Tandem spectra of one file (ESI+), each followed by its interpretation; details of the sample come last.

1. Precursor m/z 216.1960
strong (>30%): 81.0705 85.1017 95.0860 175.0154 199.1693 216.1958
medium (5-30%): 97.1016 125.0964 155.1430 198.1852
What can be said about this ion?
Ion C12H26NO2+, likely [M+H]+ of C12H25NO2; structure open. It comes off at 4.2 min.
Peak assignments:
- 81.0705: C6H9+
- 85.1017: C6H13+
- 95.0860: C7H11+
- 97.1016: C7H13+
- 155.1430: C10H19O+ loss of C2H7NO
- 198.1852: C12H24NO+ loss of H2O
- 199.1693: C12H23O2+ loss of NH3
- 216.1958: precursor
Possible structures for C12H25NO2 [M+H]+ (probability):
- NAE 10:0, CCCCCCCCCC(=O)NCCO: 0.46
- 2-aminoethyl decanoate, CCCCCCCCCC(=O)OCCN: 0.06
- something else: 0.48

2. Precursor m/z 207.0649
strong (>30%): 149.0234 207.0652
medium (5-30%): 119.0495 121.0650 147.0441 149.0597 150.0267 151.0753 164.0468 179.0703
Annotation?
Ion formula C11H11O4+; adduct and structure open. It comes off at 4.3 min.
Peak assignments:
- 119.0495: C8H7O+ loss of C3H4O3
- 121.0650: C8H9O+ loss of C3H2O3
- 147.0441: C9H7O2+ loss of C2H4O2
- 149.0234: C8H5O3+ loss of C3H6O
- 149.0597: C9H9O2+ loss of C2H2O2
- 151.0753: C9H11O2+ loss of C2O2
- 164.0468: C9H8O3+•
- 179.0703: C10H11O3+ loss of CO
- 207.0652: precursor

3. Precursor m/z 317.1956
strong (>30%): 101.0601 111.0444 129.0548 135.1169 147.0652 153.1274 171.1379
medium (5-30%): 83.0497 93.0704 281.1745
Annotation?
Ion C16H29O6+, likely [M+H]+ of C16H28O6; structure open. It comes off at 4.3 min.
Peak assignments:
- 83.0497: C5H7O+
- 93.0704: C7H9+
- 101.0601: C5H9O2+
- 111.0444: C6H7O2+
- 129.0548: C6H9O3+
- 135.1169: C10H15+
- 147.0652: C6H11O4+
- 153.1274: C10H17O+
- 171.1379: C10H19O2+
- 281.1745: C16H25O4+ loss of 2 H2O

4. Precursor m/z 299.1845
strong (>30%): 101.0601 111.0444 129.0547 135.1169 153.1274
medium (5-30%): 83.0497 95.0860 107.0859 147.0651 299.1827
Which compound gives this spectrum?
Ion formula C16H27O5+; adduct and structure open. It comes off at 4.3 min.
Peak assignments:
- 83.0497: C5H7O+
- 95.0860: C7H11+
- 101.0601: C5H9O2+
- 107.0859: C8H11+
- 111.0444: C6H7O2+
- 129.0547: C6H9O3+
- 135.1169: C10H15+
- 147.0651: C6H11O4+
- 153.1274: C10H17O+
- 299.1827: precursor

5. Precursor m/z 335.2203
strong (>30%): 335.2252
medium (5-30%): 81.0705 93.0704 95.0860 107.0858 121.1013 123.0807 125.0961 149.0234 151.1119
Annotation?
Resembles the [M+H-H2O]+ spectrum of FA 18:3;O2 (m/z 293.2111); the precursor differs by +C2H2O. That gives C20H31O4+. Treat the relationship as a lead only. It comes off at 4.3 min.
Peak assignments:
- 81.0705: C6H9+
- 93.0704: C7H9+
- 95.0860: C7H11+
- 107.0858: C8H11+
- 151.1119: C10H15O+
- 335.2252: precursor

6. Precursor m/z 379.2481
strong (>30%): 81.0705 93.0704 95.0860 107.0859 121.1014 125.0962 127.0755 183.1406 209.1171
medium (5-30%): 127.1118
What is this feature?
Ion C22H35O5+, likely [M+H]+ of C22H34O5; structure open. It comes off at 4.3 min.
Peak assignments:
- 81.0705: C6H9+
- 93.0704: C7H9+
- 95.0860: C7H11+
- 107.0859: C8H11+
- 127.0755: C7H11O2+
- 127.1118: C8H15O+
- 209.1171: C12H17O3+

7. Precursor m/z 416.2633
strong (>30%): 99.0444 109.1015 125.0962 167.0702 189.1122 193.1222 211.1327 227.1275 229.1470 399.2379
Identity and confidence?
Ion C21H38NO7+, likely [M+NH4]+ of C21H34O7; structure open. It comes off at 4.3 min.
Peak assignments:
- 99.0444: C5H7O2+
- 109.1015: C8H13+
- 167.0702: C9H11O3+
- 189.1122: C9H17O4+
- 193.1222: C12H17O2+
- 211.1327: C12H19O3+
- 227.1275: C12H19O4+
- 399.2379: C21H35O7+ loss of NH3

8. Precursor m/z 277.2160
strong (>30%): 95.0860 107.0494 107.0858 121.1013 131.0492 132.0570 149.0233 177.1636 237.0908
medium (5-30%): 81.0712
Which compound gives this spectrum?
Ion formula C18H29O2+; adduct and structure open. It comes off at 4.3 min.
Peak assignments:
- 95.0860: C7H11+
- 107.0494: C7H7O+
- 107.0858: C8H11+
- 131.0492: C9H7O+
- 132.0570: C9H8O+•
- 177.1636: C13H21+

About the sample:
Species named by the depositors: Bike
Mass spectrometer: Q Exactive
Preparation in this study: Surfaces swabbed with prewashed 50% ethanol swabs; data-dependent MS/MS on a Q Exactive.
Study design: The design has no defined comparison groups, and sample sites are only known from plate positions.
Material: swab of bike, helmet or lock surface
Setting: bike and helmet surfaces
Extract: 50% ethanol swab
Title: Wide MS Course Human Habitat Group 1
MassIVE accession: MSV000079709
